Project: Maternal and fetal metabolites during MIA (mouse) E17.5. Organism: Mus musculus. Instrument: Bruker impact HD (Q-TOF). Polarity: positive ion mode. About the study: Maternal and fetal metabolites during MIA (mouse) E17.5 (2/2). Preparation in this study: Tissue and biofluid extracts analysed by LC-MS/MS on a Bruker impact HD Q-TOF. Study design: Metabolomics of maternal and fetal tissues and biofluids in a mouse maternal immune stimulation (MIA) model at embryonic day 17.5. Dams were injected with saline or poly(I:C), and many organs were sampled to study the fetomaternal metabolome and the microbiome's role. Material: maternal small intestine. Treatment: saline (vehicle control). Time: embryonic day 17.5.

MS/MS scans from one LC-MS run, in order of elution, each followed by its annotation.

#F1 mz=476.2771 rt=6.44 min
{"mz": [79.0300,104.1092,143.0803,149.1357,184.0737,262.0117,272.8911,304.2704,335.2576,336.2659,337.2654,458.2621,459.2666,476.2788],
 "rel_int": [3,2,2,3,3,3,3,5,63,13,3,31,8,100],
 "ion": ["","","","","","","","","C21H35O3+","C17H39NO3P+","","","","C23H43NO7P+ precursor"]}
Assignment: Lipid: LPE 18:3 (C23H42NO7P, [M+H]+).

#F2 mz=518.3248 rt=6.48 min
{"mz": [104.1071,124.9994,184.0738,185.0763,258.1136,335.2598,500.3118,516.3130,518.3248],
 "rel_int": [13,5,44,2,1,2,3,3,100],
 "ion": ["C5H14NO+","C2H6O4P+","C5H15NO4P+","","","","","","C26H49NO7P+ precursor"]}
Assignment: Lipid: LPC 18:3 (C26H48NO7P, [M+H]+).

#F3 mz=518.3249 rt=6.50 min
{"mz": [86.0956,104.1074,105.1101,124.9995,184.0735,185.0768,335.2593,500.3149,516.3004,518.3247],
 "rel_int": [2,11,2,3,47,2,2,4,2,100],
 "ion": ["","C5H14NO+","","C2H6O4P+","C5H15NO4P+","","","C26H47NO6P+","","C26H49NO7P+ precursor"]}
Assignment: Level 3: LPC 18:3 | C26H48NO7P | [M+H]+.

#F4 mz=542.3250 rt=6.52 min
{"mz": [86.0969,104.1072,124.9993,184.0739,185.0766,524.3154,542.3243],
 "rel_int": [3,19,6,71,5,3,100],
 "ion": ["C5H12N+","C5H14NO+","C2H6O4P+","C5H15NO4P+","","C28H47NO6P+","C28H49NO7P+ precursor"]}
Assignment: Level 3: LPC 20:5 | C28H48NO7P | [M+H]+.

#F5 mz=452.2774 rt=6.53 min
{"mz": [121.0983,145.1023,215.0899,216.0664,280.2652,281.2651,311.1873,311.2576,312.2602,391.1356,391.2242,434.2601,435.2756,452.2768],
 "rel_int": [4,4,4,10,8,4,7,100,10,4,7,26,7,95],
 "ion": ["","","","","","","","C19H35O3+","","","C19H36O6P+","","","C21H43NO7P+ precursor"]}
Assignment: Lipid: LPE 16:1 (C21H42NO7P, [M+H]+).

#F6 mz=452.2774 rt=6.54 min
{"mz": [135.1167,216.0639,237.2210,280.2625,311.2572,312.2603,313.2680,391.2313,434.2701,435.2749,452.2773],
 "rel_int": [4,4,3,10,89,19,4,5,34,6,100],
 "ion": ["C10H15+","C5H15NO6P+","","","C19H35O3+","","","","","","C21H43NO7P+ precursor"]}
Assignment: LPE 16:1, C21H42NO7P, [M+H]+; lysophosphatidylethanolamine by its class-specific fragments.

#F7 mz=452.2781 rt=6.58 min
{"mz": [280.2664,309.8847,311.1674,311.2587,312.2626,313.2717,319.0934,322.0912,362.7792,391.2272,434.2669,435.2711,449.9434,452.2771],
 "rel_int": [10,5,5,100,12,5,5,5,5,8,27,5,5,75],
 "ion": ["","","","C19H35O3+","","","","","","","C21H41NO6P+","","","C21H43NO7P+ precursor"]}
Assignment: Level 3: LPE 16:1 | C21H42NO7P | [M+H]+.

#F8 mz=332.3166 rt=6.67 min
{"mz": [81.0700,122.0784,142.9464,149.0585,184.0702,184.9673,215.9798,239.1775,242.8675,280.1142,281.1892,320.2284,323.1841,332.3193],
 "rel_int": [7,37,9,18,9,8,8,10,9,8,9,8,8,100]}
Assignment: Not annotated.

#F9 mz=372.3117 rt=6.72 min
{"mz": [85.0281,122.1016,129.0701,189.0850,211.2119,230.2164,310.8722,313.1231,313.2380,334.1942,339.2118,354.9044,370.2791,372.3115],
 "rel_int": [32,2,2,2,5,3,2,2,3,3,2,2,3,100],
 "ion": ["C4H5O2+","","C10H9+","","","","","","C18H33O4+","","","","","C21H42NO4+ precursor"]}
Assignment: The ion is C21H42NO4+. Likely class: Fatty Acyls.

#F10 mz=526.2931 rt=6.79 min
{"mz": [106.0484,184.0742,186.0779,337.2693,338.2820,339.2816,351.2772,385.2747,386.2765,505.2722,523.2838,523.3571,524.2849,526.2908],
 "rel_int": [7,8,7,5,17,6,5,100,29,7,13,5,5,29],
 "ion": ["","C5H15NO4P+","","","","","","C25H37O3+","","","","","",""]}
Assignment: The ion is C27H45NO7P+. Likely class: Glycerophospholipids.

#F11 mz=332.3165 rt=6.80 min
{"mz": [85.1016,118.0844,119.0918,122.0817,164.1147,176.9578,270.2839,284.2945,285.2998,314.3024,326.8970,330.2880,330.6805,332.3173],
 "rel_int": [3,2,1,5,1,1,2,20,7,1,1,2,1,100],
 "ion": ["C6H13+","","","C4H12NO3+","","","","C18H38NO+","","","","","","C19H42NO3+ precursor"]}
Assignment: The ion is C19H42NO3+.

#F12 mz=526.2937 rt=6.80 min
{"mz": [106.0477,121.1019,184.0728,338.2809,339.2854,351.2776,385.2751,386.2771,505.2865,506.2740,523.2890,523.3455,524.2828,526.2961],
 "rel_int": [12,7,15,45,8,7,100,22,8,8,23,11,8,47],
 "ion": ["","C9H13+","C5H15NO4P+","","","","C25H37O3+","","","","","","","C27H45NO7P+ precursor"]}
Assignment: The ion is C27H45NO7P+. Likely class: Glycerophospholipids.

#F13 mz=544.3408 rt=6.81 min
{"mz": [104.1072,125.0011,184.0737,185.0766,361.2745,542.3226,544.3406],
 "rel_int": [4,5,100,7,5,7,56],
 "ion": ["","","C5H15NO4P+","","C23H37O3+","","C28H51NO7P+ precursor"]}
Assignment: Likely formula C28H50NO7P ([M+H]+, ion C28H51NO7P+). Likely class: Glycerophospholipids.

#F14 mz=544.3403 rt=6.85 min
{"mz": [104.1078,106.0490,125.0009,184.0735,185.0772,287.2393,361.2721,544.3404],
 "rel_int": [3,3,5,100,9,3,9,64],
 "ion": ["","","","C5H15NO4P+","","","","C28H51NO7P+ precursor"]}
Assignment: LPC 20:4, C28H50NO7P, [M+H]+; lysophosphatidylcholine by its class-specific fragments. Double-bond position and branching are not determined.

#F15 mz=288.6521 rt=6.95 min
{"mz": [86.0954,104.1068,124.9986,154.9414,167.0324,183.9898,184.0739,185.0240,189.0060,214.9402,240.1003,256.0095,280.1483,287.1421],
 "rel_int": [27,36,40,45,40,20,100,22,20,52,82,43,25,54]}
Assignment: No confident match or formula.

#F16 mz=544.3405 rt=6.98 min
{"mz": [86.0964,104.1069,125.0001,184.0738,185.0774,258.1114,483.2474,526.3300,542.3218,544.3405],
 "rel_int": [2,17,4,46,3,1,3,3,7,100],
 "ion": ["C5H12N+","C5H14NO+","C2H6O4P+","C5H15NO4P+","","","","C28H49NO6P+","","C28H51NO7P+ precursor"]}
Assignment: [M+H]+ of LPC 20:4, C28H50NO7P (rule-based lipid annotation).

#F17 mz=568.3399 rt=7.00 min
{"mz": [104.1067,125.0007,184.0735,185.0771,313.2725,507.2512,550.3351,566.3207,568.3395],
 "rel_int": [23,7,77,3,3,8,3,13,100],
 "ion": ["C5H14NO+","C2H6O4P+","C5H15NO4P+","","","","","","C30H51NO7P+ precursor"]}
Assignment: Fragments are those of a lysophosphatidylcholine. Mass fits LPC 22:6, C30H50NO7P, as [M+H]+.

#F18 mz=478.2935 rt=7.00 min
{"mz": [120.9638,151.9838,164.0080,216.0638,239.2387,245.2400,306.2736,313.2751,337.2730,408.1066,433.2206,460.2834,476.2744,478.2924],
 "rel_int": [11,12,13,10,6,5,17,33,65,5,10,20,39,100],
 "ion": ["","","","C5H15NO6P+","","","","","C21H37O3+","","","C23H43NO6P+","","C23H45NO7P+ precursor"]}
Assignment: LPE 18:2, C23H44NO7P, [M+H]+; lysophosphatidylethanolamine by its class-specific fragments.

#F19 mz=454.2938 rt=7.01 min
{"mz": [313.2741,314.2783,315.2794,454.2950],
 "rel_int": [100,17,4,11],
 "ion": ["C19H37O3+","","","C21H45NO7P+ precursor"]}
Assignment: LPE 16:0, C21H44NO7P, [M+H]+; lysophosphatidylethanolamine by its class-specific fragments.

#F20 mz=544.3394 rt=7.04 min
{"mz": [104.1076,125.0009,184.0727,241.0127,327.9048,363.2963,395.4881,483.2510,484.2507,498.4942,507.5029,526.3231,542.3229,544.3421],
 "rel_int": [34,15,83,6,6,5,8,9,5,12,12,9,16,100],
 "ion": ["C5H14NO+","","C5H15NO4P+","","","","","","","","","","","C28H51NO7P+ precursor"]}
Assignment: Fragments are those of a lysophosphatidylcholine. Mass fits LPC 20:4, C28H50NO7P, as [M+H]+.
